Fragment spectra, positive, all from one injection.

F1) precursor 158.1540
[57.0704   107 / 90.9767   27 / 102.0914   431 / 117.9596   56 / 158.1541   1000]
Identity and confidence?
C9H20NO+; most likely C9H19NO as [M+H]+. No structure assigned. (p = 0.97). RT = 10.3 min.
Peaks:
- m/z 57.0704 C4H9+ (C5H11NO lost)
- m/z 102.0914 C5H12NO+ (C4H8 lost)
- m/z 158.1541 precursor

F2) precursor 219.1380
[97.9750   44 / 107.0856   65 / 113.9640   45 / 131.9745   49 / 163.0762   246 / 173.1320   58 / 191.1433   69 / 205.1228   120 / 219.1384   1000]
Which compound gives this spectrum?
Ion formula C14H19O2+; adduct and structure open. (p = 1.00). RT = 10.4 min.
Peaks:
- m/z 107.0856 C8H11+ (C6H8O2 lost)
- m/z 163.0762 C10H11O2+ (C4H8 lost)
- m/z 173.1320 C13H17+ (CH2O2 lost)
- m/z 191.1433 C13H19O+ (CO lost)
- m/z 205.1228 C13H17O2+ (CH2 lost)
- m/z 219.1384 precursor

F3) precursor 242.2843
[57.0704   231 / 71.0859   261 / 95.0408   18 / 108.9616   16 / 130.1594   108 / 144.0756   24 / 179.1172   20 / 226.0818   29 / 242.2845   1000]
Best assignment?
Ion formula C16H36N+; adduct and structure open. Likely class: Organonitrogen compounds. (p = 1.00). RT = 10.4 min.
Peaks:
- m/z 57.0704 C4H9+ (C12H27N lost)
- m/z 71.0859 C5H11+ (C11H25N lost)
- m/z 130.1594 C8H20N+ (C8H16 lost)
- m/z 242.2845 precursor

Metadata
Acquired on: Q Exactive
Run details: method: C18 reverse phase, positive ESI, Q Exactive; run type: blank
Study: SD Zoo - Rhino fecal samples 2019
Tags: Rhino, fecal
Accession: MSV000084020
